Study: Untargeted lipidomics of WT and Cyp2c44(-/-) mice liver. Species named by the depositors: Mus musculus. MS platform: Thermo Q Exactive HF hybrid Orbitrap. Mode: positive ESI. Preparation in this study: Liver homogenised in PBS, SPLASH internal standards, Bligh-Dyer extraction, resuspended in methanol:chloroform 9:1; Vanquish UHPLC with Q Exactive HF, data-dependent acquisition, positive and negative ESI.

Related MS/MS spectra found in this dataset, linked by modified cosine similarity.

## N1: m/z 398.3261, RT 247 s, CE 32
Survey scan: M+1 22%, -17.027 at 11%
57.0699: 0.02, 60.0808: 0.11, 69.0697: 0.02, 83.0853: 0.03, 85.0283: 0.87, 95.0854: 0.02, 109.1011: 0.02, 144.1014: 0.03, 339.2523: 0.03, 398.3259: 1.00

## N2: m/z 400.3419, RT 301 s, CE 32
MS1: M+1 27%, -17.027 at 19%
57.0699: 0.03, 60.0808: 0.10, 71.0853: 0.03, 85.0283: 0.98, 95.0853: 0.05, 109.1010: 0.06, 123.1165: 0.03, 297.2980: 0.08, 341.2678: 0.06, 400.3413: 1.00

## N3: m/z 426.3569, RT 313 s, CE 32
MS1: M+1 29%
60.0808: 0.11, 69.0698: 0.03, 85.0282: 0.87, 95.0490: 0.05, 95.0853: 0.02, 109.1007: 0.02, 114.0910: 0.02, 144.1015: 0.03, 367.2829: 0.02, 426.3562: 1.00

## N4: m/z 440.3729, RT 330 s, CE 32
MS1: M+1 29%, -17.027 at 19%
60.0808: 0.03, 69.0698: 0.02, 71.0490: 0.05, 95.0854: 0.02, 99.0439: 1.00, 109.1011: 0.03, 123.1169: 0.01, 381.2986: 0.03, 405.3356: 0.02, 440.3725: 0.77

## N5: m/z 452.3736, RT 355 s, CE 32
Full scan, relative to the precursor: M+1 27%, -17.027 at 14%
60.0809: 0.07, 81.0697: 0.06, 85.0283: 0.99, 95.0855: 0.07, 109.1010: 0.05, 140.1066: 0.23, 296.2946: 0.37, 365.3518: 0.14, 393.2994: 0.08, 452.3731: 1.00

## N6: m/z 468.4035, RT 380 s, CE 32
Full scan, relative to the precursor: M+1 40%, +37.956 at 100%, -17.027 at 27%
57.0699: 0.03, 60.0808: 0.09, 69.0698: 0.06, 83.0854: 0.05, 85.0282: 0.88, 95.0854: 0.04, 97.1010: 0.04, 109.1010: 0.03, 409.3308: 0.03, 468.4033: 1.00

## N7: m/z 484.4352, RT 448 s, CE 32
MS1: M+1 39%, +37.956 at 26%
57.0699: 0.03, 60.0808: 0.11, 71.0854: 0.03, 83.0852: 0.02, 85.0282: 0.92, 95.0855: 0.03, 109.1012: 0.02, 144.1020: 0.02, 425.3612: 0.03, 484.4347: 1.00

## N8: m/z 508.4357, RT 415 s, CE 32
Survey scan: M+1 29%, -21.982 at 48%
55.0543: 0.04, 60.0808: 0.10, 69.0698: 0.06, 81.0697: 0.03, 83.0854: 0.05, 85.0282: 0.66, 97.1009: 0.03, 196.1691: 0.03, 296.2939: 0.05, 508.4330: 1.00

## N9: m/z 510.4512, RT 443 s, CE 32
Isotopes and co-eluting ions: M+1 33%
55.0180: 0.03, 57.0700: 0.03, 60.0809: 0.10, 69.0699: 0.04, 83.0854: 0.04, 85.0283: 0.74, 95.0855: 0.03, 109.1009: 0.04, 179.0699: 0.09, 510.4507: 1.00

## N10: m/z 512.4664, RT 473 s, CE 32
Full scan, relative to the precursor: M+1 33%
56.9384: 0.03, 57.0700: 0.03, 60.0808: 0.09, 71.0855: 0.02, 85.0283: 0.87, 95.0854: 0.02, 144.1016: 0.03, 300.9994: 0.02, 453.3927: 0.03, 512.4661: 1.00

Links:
N8 = N3 +C6H10 (82.0788)
N8 = N5 +C4H8 (56.0621)
N7 = N3 +C4H10 (58.0782)
N3 = N1 +C2H4 (28.0308)
N10 = N3 +C6H14 (86.1095)
N4 = N3 +CH2 (14.0159)
N9 = N3 +C6H12 (84.0943)
N7 = N2 +C6H12 (84.0933)
N7 = N6 +CH4 (16.0317)

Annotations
N8: Likely formula C31H57NO4 ([M+H]+, ion C31H58NO4+). Class: Fatty Acyls.
N3: Assigned ions: 95.0490 C6H7O+, 85.0282 C4H5O2+, 60.0808 C3H10N+. Ion formula C25H48NO4+; adduct and structure open. Class: Fatty Acyls. (p = 1.00)
N5: Lipid: CAR 20:2 (C27H49NO4, [M+H]+). Double-bond position and branching are not determined.
N7: Lipid: CAR 22:0 (C29H57NO4, [M+H]+).
N1: acylcarnitine; CAR 16:1; C23H43NO4; [M+H]+.
N10: CAR 24:0, C31H61NO4, [M+H]+; acylcarnitine by its class-specific fragments. Branching and the place of the chain on the backbone are not determined.
N4: Ion formula C26H50NO4+; adduct and structure open. Class: Fatty Acyls.
N9: Main product ions: 179.0699 C10H11O3+, 109.1009 C8H13+, 85.0283 C4H5O2+, 83.0854 C6H11+, 69.0699 C5H9+, 60.0809 C3H10N+. [M+H]+ of CAR 24:1, C31H59NO4 (rule-based lipid annotation).
N2: Ion formula C23H46NO4+; adduct and structure open. Class: Fatty Acyls.
N6: CAR 21:1, C28H53NO4, [M+H]+; acylcarnitine by its class-specific fragments.
